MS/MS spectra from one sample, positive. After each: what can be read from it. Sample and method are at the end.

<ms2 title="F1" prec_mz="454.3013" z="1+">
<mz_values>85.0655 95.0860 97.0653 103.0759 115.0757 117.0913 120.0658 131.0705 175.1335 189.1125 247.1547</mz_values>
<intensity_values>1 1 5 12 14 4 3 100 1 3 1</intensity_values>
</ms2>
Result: Ion formula probably C21H44NO9+. Observed at 7.4 min.
Peak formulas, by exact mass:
- 97.0653 = C6H9O+
- 103.0759 = C5H11O2+
- 115.0757 = C6H11O2+
- 131.0705 = C6H11O3+

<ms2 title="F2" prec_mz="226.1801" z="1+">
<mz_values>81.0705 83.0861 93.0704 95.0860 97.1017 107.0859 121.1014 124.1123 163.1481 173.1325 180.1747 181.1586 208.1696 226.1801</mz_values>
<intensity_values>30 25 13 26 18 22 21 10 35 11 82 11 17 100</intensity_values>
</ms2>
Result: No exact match. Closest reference: Brassylic acid, O=C(O)CCCCCCCCCCCC(=O)O ([M+H-H2O]+ 227.1642), shifted by -0.9840 (+HN -O). Ion formula C13H24NO2+. Suggests O replaced by NH (such as acid to amide). Treat the relationship as a lead only. Observed at 7.3 min.
Peak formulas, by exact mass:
- 81.0705 = C6H9+
- 83.0861 = C6H11+
- 93.0704 = C7H9+
- 95.0860 = C7H11+
- 97.1017 = C7H13+
- 107.0859 = C8H11+
- 121.1014 = C9H13+
- 124.1123 = C8H14N+
- 163.1481 = C12H19+ (CH5NO2 lost)
- 173.1325 = C13H17+ (2 H2O + NH3 lost)
- 180.1747 = C12H22N+ (CH2O2 lost)
- 181.1586 = C12H21O+ (CH3NO lost)
- 208.1696 = C13H22NO+ (H2O lost)
- 226.1801 = C13H24NO2+ precursor

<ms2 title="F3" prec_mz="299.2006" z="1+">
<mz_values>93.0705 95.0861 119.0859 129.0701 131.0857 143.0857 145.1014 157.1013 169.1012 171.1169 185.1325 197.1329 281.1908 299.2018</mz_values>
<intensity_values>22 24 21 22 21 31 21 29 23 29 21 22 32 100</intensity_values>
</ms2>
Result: The ion is C20H27O2+. Observed at 7.6 min.
Peak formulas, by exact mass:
- 93.0705 = C7H9+
- 95.0861 = C7H11+
- 119.0859 = C9H11+
- 129.0701 = C10H9+
- 131.0857 = C10H11+
- 143.0857 = C11H11+
- 145.1014 = C11H13+
- 157.1013 = C12H13+
- 169.1012 = C13H13+
- 171.1169 = C13H15+
- 185.1325 = C14H17+
- 197.1329 = C15H17+
- 281.1908 = C20H25O+ (H2O lost)
- 299.2018 = C20H27O2+ precursor

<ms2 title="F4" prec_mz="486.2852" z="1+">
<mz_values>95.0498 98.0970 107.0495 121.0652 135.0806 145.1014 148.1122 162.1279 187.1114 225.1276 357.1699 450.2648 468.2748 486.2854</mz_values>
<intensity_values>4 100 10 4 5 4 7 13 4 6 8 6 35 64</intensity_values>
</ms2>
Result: The ion is C28H40NO6+. Observed at 7.5 min.
Peak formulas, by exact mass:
- 95.0498 = C6H7O+
- 98.0970 = C6H12N+
- 107.0495 = C7H7O+
- 135.0806 = C9H11O+
- 145.1014 = C11H13+
- 148.1122 = C10H14N+
- 162.1279 = C11H16N+
- 225.1276 = C16H17O+
- 357.1699 = C21H25O5+
- 450.2648 = C28H36NO4+ (2 H2O lost)
- 468.2748 = C28H38NO5+ (H2O lost)
- 486.2854 = C28H40NO6+ precursor

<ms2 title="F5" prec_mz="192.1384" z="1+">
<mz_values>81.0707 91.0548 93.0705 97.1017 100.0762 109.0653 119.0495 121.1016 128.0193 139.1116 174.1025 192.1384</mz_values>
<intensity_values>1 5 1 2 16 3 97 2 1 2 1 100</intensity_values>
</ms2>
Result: [M+H]+ of C12H17NO: DEET, CCN(CC)C(=O)c1cccc(C)c1, or an isomer much like it. Class: Benzene and substituted derivatives. Observed at 7.6 min.
Possible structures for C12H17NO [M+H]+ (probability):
- DEET, CCN(CC)C(=O)c1cccc(C)c1 (47%)
- not listed (53%)
Peak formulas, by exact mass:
- 91.0548 = C7H7+
- 100.0762 = C5H10NO+ (C7H8 lost)
- 119.0495 = C8H7O+ (C4H11N lost)
- 192.1384 = C12H18NO+ precursor

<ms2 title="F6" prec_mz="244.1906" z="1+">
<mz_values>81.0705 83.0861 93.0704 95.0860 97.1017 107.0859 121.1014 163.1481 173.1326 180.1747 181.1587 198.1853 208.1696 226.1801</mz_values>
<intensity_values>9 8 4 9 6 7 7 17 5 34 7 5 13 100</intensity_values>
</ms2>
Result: C13H26NO3+; most likely C13H25NO3 as [M+H]+. No structure assigned. Class: Fatty Acyls. Observed at 7.3 min.
Possible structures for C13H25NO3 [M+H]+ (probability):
- 13-amino-13-oxotridecanoic acid, NC(=O)CCCCCCCCCCCC(=O)O (in silico) (21%)
- not listed (79%)
Peak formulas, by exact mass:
- 81.0705 = C6H9+
- 83.0861 = C6H11+
- 93.0704 = C7H9+
- 95.0860 = C7H11+
- 97.1017 = C7H13+
- 107.0859 = C8H11+
- 121.1014 = C9H13+
- 163.1481 = C12H19+ (CH7NO3 lost)
- 173.1326 = C13H17+ (H9NO3 lost)
- 180.1747 = C12H22N+ (CH2O2 + H2O lost)
- 181.1587 = C12H21O+ (CH5NO2 lost)
- 198.1853 = C12H24NO+ (CH2O2 lost)
- 208.1696 = C13H22NO+ (2 H2O lost)
- 226.1801 = C13H24NO2+ (H2O lost)

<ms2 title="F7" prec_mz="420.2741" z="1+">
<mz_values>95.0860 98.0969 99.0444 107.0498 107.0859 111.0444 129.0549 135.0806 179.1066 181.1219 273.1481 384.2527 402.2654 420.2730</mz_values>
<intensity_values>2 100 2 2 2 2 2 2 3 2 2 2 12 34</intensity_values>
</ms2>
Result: The ion is C24H38NO5+. Observed at 7.2 min.
Peak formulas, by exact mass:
- 98.0969 = C6H12N+
- 402.2654 = C24H36NO4+ (H2O lost)
- 420.2730 = C24H38NO5+ precursor

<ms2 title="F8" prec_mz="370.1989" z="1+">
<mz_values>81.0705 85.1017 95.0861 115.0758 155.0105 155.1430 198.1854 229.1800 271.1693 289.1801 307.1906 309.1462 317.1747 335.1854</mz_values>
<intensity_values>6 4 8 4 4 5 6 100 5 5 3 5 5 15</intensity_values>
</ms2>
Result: lysophosphatidylethanolamine; LPE 10:0; C15H32NO7P; [M+H]+. Observed at 7.3 min.
Peak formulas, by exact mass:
- 81.0705 = C6H9+
- 95.0861 = C7H11+
- 115.0758 = C6H11O2+
- 155.0105 = C3H8O5P+
- 155.1430 = C10H19O+
- 198.1854 = C12H24NO+
- 229.1800 = C13H25O3+
- 309.1462 = C13H26O6P+ (C2H7NO lost)

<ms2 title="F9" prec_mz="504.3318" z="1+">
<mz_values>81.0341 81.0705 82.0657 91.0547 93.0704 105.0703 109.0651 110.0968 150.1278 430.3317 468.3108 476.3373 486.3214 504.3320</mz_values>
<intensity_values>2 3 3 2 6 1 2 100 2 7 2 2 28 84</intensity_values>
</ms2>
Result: The ion is C29H46NO6+. Observed at 7.2 min.
Peak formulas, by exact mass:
- 93.0704 = C7H9+
- 110.0968 = C7H12N+
- 430.3317 = C27H44NO3+ (C2H2O3 lost)
- 486.3214 = C29H44NO5+ (H2O lost)
- 504.3320 = C29H46NO6+ precursor

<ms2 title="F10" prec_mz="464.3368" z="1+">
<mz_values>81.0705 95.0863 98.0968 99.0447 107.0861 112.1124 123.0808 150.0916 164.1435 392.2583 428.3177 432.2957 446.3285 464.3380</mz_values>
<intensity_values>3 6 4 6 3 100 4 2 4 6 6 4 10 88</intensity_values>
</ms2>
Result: The ion is C27H46NO5+. Class: Steroids and steroid derivatives. Observed at 7.2 min.
Peak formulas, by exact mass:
- 95.0863 = C7H11+
- 99.0447 = C5H7O2+
- 112.1124 = C7H14N+
- 164.1435 = C11H18N+
- 428.3177 = C27H42NO3+ (2 H2O lost)
- 446.3285 = C27H44NO4+ (H2O lost)
- 464.3380 = C27H46NO5+ precursor

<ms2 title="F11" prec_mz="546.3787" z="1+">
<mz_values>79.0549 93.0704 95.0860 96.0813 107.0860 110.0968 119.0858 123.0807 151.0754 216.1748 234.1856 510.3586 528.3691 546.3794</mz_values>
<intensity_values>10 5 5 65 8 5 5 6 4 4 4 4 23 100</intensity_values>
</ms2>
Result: The ion is C32H52NO6+. Observed at 7.2 min.
Peak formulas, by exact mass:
- 79.0549 = C6H7+
- 93.0704 = C7H9+
- 95.0860 = C7H11+
- 96.0813 = C6H10N+
- 107.0860 = C8H11+
- 110.0968 = C7H12N+
- 119.0858 = C9H11+
- 123.0807 = C8H11O+
- 151.0754 = C9H11O2+
- 216.1748 = C15H22N+
- 234.1856 = C15H24NO+
- 510.3586 = C32H48NO4+ (2 H2O lost)
- 528.3691 = C32H50NO5+ (H2O lost)
- 546.3794 = C32H52NO6+ precursor

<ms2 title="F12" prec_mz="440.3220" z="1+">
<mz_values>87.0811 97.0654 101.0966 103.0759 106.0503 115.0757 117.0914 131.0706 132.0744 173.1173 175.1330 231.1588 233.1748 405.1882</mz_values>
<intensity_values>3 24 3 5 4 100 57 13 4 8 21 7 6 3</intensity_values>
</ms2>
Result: C21H46NO8+; most likely C21H42O8 as [M+NH4]+. No structure assigned. Class: Organooxygen compounds. Observed at 7.3 min.
Possible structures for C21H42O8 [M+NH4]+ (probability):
- CC(O)COC(C)COC(C)COC(C)COC(C)COC(C)COCC1CO1 (in silico) (13%)
- not listed (87%)
Peak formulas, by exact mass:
- 97.0654 = C6H9O+
- 103.0759 = C5H11O2+
- 115.0757 = C6H11O2+
- 117.0914 = C6H13O2+
- 131.0706 = C6H11O3+
- 173.1173 = C9H17O3+
- 175.1330 = C9H19O3+
- 231.1588 = C12H23O4+
- 233.1748 = C12H25O4+

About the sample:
Source given for the study: environmental samples
Mass spectrometer: Q Exactive
Study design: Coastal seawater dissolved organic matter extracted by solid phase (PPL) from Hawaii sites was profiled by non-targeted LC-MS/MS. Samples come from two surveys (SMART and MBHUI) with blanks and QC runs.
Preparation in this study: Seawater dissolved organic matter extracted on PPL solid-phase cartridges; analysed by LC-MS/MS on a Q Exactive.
Setting: coastal survey (SMART)
Material: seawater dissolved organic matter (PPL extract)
Extract: PPL solid phase extraction
Project: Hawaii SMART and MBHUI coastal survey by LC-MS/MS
